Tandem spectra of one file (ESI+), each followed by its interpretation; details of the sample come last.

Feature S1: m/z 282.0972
{177.0549 999 (C10H9O3+) / 145.0286 229 (C9H5O2+) / 86.0971 125 (C5H12N+) / 87.1003 60 / 120.0812 51 (C8H10N+) / 121.0845 46}
Which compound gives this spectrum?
Likely formula C13H15NO6 ([M+H]+, ion C13H16NO6+). Confidence 0.94. Retention time: 589 s.
Possible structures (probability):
  COc1cc(C=CC(=O)NC(CO)C(=O)O)ccc1O as [M+H]+ (in silico) (18%)
  6-(4-hydroxy-3-methoxyphenyl)-2,4-dioxohex-5-enoic acid, COc1cc(C=CC(=O)CC(=O)C(=O)O)ccc1O as [M+NH4]+ (5%)
  not listed (77%)

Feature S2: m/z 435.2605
{86.0971 999 (C5H12N+) / 72.0816 354 (C4H10N+) / 120.0812 198 (C8H10N+) / 129.1026 186 (C6H13N2O+) / 157.0975 159 (C7H13N2O2+) / 279.1710 131 (C15H23N2O3+) / 166.0866 123 (C9H12NO2+) / 171.1132 105 (C8H15N2O2+) / 70.0660 89 (C4H8N+) / 143.1182 80 (C7H15N2O+) / 116.0711 80 (C5H10NO2+) / 269.0814 64 / 84.0815 55 (C5H10N+) / 297.0767 53 / 225.1602 49 (C12H21N2O2+) / 265.1555 41 (C14H21N2O3+)}
What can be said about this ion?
Likely formula C22H34N4O5 ([M+H]+, ion C22H35N4O5+). Likely class: Polypeptides. Confidence 0.97. Retention time: 588 s.
Possible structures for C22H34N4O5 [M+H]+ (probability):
  CC(C)CC(NC(=O)CNC(=O)C(N)C(C)C)C(=O)NC(Cc1ccccc1)C(=O)O (in silico) (14%)
  not listed (86%)

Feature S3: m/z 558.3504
{86.0971 999 (C5H12N+) / 185.1288 976 (C9H17N2O2+) / 157.1338 895 (C8H17N2O+) / 215.1396 247 (C10H19N2O3+) / 314.1720 232 (C14H24N3O5+) / 132.1022 225 (C6H14NO2+) / 102.0555 143 (C4H8NO2+) / 243.1343 139 (C11H19N2O4+) / 70.0660 132 (C4H8N+) / 227.1758 125 (C12H23N2O2+) / 199.1811 124 (C11H23N2O+) / 72.0816 112 (C4H10N+) / 197.1291 111 (C10H17N2O2+) / 201.1239 110 (C9H17N2O3+) / 245.1864 85 (C12H25N2O3+) / 120.0812 64 (C8H10N+) / 116.0711 63 (C5H10NO2+) / 213.1239 54 (C10H17N2O3+) / 225.1236 46 (C11H17N2O3+)}
Which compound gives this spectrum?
Likely formula C26H47N5O8 ([M+H]+, ion C26H48N5O8+). Likely class: Carboxylic acids and derivatives. Confidence 0.98. Retention time: 590 s.

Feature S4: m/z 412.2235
{120.0812 999 (C8H10N+) / 219.1495 822 (C13H19N2O+) / 72.0816 421 (C4H10N+) / 70.0660 140 (C4H8N+) / 86.0971 95 (C5H12N+) / 166.0866 81 (C9H12NO2+) / 247.1448 71 (C14H19N2O2+) / 358.1842 59 / 87.0924 54 (C4H11N2+) / 376.2697 46 / 375.2651 45 / 357.2537 43 / 393.2765 40}
What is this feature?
Likely formula C23H29N3O4 ([M+H]+, ion C23H30N3O4+). Confidence 0.94. Retention time: 588 s.
Possible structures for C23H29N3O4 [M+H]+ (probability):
  Val-Phe-Phe, CC(C)C(N)C(=O)NC(Cc1ccccc1)C(=O)NC(Cc1ccccc1)C(=O)O (8%)
  Phe-Val-Phe, CC(C)C(NC(=O)C(N)Cc1ccccc1)C(=O)NC(Cc1ccccc1)C(=O)O (4%)
  not listed (88%)

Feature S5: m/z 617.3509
{72.0815 999 (C4H10N+) / 272.1241 457 / 86.0970 447 (C5H12N+) / 244.1292 245 (C10H18N3O4+) / 215.1392 206 (C10H19N2O3+) / 187.1443 151 (C9H19N2O2+) / 233.1497 151 (C10H21N2O4+) / 173.0559 120 (C6H9N2O4+) / 227.1027 44 (C10H15N2O4+) / 74.0607 42 (C3H8NO+)}
Best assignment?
The ion is C27H49N6O10+. Confidence 0.93. Retention time: 589 s.

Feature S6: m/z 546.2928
{86.0971 999 (C5H12N+) / 199.1808 312 (C11H23N2O+) / 188.0709 241 (C11H10NO2+) / 205.0975 215 (C11H13N2O2+) / 320.1247 136 (C15H18N3O5+) / 159.0919 84 (C10H11N2+) / 274.1192 84 (C14H16N3O3+) / 227.1757 79 (C12H23N2O2+) / 302.1135 68 (C15H16N3O4+) / 130.0654 67 (C9H8N+) / 285.0876 66 (C15H13N2O4+) / 70.0659 65 (C4H8N+) / 301.1553 61 (C17H21N2O3+) / 201.1238 56 (C9H17N2O3+) / 72.0816 48 (C4H10N+) / 229.1184 47 (C10H17N2O4+)}
What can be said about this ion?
Likely formula C27H39N5O7 ([M+H]+, ion C27H40N5O7+). Likely class: Polypeptides. Confidence 1.00. Retention time: 591 s.

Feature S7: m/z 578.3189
{120.0811 999 (C8H10N+) / 334.1401 638 (C16H20N3O5+) / 277.1186 624 (C14H17N2O4+) / 86.0970 596 (C5H12N+) / 249.1236 578 (C13H17N2O3+) / 143.1180 430 (C7H15N2O+) / 171.1130 223 (C8H15N2O2+) / 132.1022 128 (C6H14NO2+) / 187.0717 92 (C7H11N2O4+) / 201.1238 82 (C9H17N2O3+) / 186.0917 81 (C12H12NO+) / 116.0710 72 (C5H10NO2+) / 102.0554 69 (C4H8NO2+) / 316.1276 51 / 245.1864 47 (C12H25N2O3+) / 419.2297 45 (C21H31N4O5+) / 70.0659 43 (C4H8N+) / 298.1417 41 (C13H20N3O5+)}
Identity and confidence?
Likely formula C28H43N5O8 ([M+H]+, ion C28H44N5O8+). Likely class: Polypeptides. Confidence 0.98. Retention time: 589 s.

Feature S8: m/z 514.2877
{86.0971 999 (C5H12N+) / 229.1550 642 (C11H21N2O3+) / 286.1405 354 (C12H20N3O5+) / 116.0711 183 (C5H10NO2+) / 258.1454 136 (C11H20N3O4+) / 367.1155 98 / 72.0816 87 (C4H10N+) / 120.0813 78 (C8H10N+) / 84.0815 66 (C5H10N+) / 215.1396 56 (C10H19N2O3+) / 201.1238 50 (C9H17N2O3+) / 173.0562 50 (C6H9N2O4+) / 171.1133 48 (C8H15N2O2+) / 229.1221 46 / 183.1496 45 (C10H19N2O+) / 143.1182 41 (C7H15N2O+) / 110.0718 41 (C5H8N3+)}
Annotation?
Likely formula C23H39N5O8 ([M+H]+, ion C23H40N5O8+). Confidence 0.99. Retention time: 588 s.

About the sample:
Sample origin: Mus musculus
Acquired on: Q-Exactive
Study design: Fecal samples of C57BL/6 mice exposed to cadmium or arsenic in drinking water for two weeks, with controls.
Method: nanoLC Q-Exactive positive DDA
Time: 2 weeks exposure
Strain: C57BL/6
Material: feces
Medium: drinking water
Title: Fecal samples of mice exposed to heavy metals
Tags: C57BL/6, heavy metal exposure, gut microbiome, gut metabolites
